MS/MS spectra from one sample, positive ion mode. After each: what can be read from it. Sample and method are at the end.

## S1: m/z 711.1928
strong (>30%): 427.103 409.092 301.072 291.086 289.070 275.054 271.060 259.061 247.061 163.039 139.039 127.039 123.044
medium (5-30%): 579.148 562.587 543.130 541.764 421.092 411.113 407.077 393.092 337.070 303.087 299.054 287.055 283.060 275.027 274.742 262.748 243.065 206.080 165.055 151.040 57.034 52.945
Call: Ion C35H35O16+, likely [M+H]+ of C35H34O16; structure open. Retention time: 1.9 min.
Possible structures for C35H34O16 [M+H]+ (probability): Oc1cc(O)c2c(c1)OC(c1ccc(O)c(O)c1)C(OC1OCC(O)C(O)C1O)C2c1c(O)cc(O)c2c1OC(c1ccc(O)c(O)c1)C(O)C2 (in silico) (0.16); Oc1cc(O)c2c(c1)OC(c1ccc(O)c(O)c1)C(O)C2c1c(OC2OCC(O)C(O)C2O)cc(O)c2c1OC(c1ccc(O)c(O)c1)C(O)C2 (0.06); something else (0.78)
Peak assignments: 57.034: C3H5O+; 123.044: C7H7O2+; 127.039: C6H7O3+; 139.039: C7H7O3+; 151.040: C8H7O3+; 163.039: C9H7O3+; 165.055: C9H9O3+; 243.065: C14H11O4+; 247.061: C13H11O5+; 259.061: C14H11O5+; 271.060: C15H11O5+; 275.054: C14H11O6+; 283.060: C16H11O5+; 287.055: C15H11O6+; 289.070: C15H13O6+; 291.086: C15H15O6+; 299.054: C16H11O6+; 301.072: C16H13O6+; 303.087: C16H15O6+; 337.070: C19H13O6+; 407.077: C22H15O8+; 409.092: C22H17O8+; 411.113: C15H23O13+; 421.092: C23H17O8+; 427.103: C22H19O9+; 543.130: C30H23O10+; 579.148: C30H27O12+

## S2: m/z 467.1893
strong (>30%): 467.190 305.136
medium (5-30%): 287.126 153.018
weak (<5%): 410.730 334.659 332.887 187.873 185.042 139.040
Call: Ion C21H32NaO10+, likely [M+Na]+ of C21H32O10; structure open. Retention time: 2.0 min.
Peak assignments: 153.018: C7H5O4+; 287.126: C15H20NaO4+; 305.136: C15H22NaO5+; 467.190: C21H32NaO10+ (precursor)

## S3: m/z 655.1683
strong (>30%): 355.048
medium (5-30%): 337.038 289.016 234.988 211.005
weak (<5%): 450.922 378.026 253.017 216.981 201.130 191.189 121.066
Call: Unknown. Retention time: 2.7 min.

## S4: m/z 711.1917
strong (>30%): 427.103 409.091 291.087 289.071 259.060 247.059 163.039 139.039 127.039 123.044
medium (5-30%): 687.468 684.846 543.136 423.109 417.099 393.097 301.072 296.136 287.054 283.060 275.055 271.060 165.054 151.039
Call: Ion C35H35O16+, likely [M+H]+ of C35H34O16; structure open. Retention time: 3.4 min.
Possible structures for C35H34O16 [M+H]+ (probability): Oc1cc(O)c2c(c1)OC(c1ccc(O)c(O)c1)C(OC1OCC(O)C(O)C1O)C2c1c(O)cc(O)c2c1OC(c1ccc(O)c(O)c1)C(O)C2 (in silico) (0.16); Oc1cc(O)c2c(c1)OC(c1ccc(O)c(O)c1)C(O)C2c1c(OC2OCC(O)C(O)C2O)cc(O)c2c1OC(c1ccc(O)c(O)c1)C(O)C2 (0.06); something else (0.78)
Peak assignments: 123.044: C7H7O2+; 127.039: C6H7O3+; 139.039: C7H7O3+; 151.039: C8H7O3+; 163.039: C9H7O3+; 165.054: C9H9O3+; 247.059: C13H11O5+; 259.060: C14H11O5+; 271.060: C15H11O5+; 275.055: C14H11O6+; 283.060: C16H11O5+; 287.054: C15H11O6+; 289.071: C15H13O6+; 291.087: C15H15O6+; 301.072: C16H13O6+; 393.097: C22H17O7+; 409.091: C22H17O8+; 417.099: C24H17O7+; 423.109: C23H19O8+; 427.103: C22H19O9+; 543.136: C23H27O15+

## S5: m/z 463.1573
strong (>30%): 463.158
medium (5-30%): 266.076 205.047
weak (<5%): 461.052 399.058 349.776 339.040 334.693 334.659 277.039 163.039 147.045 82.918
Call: Ion C21H28NaO10+, likely [M+Na]+ of C21H28O10; structure open. Retention time: 3.5 min.
Possible structures for C21H28O10 [M+Na]+ (probability): COc1cc(C(O)C(CO)Oc2c(OC)cc(C(O)C(O)CO)cc2OC)ccc1O (0.47); something else (0.53)
Peak assignments: 147.045: C9H7O2+; 163.039: C9H7O3+; 205.047: C9H10NaO4+; 266.076: C11H15NaO6+•; 463.158: C21H28NaO10+ (precursor)

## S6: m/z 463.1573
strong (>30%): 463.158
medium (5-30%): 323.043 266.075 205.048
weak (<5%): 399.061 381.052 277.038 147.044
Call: Ion C21H28NaO10+, likely [M+Na]+ of C21H28O10; structure open. Retention time: 3.5 min.
Possible structures for C21H28O10 [M+Na]+ (probability): COc1cc(C(O)C(CO)Oc2c(OC)cc(C(O)C(O)CO)cc2OC)ccc1O (0.47); something else (0.53)
Peak assignments: 147.044: C9H7O2+; 205.048: C9H10NaO4+; 266.075: C11H15NaO6+•; 463.158: C21H28NaO10+ (precursor)

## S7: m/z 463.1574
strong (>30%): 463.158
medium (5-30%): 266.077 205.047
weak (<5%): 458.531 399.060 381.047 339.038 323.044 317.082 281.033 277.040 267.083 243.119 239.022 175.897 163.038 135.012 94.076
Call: Ion C21H28NaO10+, likely [M+Na]+ of C21H28O10; structure open. Retention time: 3.6 min.
Possible structures for C21H28O10 [M+Na]+ (probability): COc1cc(C(O)C(CO)Oc2c(OC)cc(C(O)C(O)CO)cc2OC)ccc1O (0.47); something else (0.53)
Peak assignments: 163.038: C9H7O3+; 205.047: C9H10NaO4+; 266.077: C11H15NaO6+•; 267.083: C11H16NaO6+; 463.158: C21H28NaO10+ (precursor)

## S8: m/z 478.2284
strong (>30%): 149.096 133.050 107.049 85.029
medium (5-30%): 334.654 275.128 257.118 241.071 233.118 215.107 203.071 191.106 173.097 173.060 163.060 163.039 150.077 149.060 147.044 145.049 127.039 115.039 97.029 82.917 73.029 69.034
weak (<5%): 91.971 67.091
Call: CC(CCc1ccc(O)cc1)OC1OC(COC2OCC(O)(CO)C2O)C(O)C(O)C1O or a close isomer (C21H32O11, [M+NH4]+). Retention time: 3.6 min.
Possible structures for C21H32O11 [M+NH4]+ (probability): CC(CCc1ccc(O)cc1)OC1OC(COC2OC(CO)C(O)C2O)C(O)C(O)C1O (0.20); CC(CCc1ccc(O)cc1)OC1OC(COC2OCC(O)(CO)C2O)C(O)C(O)C1O (0.08); CC(CCc1ccc(O)cc1)OC1OC(COC2OCC(O)C(O)C2O)C(O)C(O)C1O (0.07); something else (0.65)
Peak assignments: 69.034: C4H5O+; 73.029: C3H5O2+; 85.029: C4H5O2+; 97.029: C5H5O2+; 107.049: C7H7O+; 115.039: C5H7O3+; 127.039: C6H7O3+; 133.050: C5H9O4+; 145.049: C6H9O4+; 147.044: C9H7O2+; 149.060: C9H9O2+; 149.096: C10H13O+; 150.077: C5H12NO4+; 163.039: C9H7O3+; 163.060: C6H11O5+; 173.060: C11H9O2+; 173.097: C12H13O+; 191.106: C12H15O2+; 203.071: C12H11O3+; 215.107: C14H15O2+; 233.118: C14H17O3+; 241.071: C11H13O6+; 257.118: C16H17O3+

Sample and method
Organism or sample type: Betula papyrifera
Instrument: Orbitrap Fusion
Sample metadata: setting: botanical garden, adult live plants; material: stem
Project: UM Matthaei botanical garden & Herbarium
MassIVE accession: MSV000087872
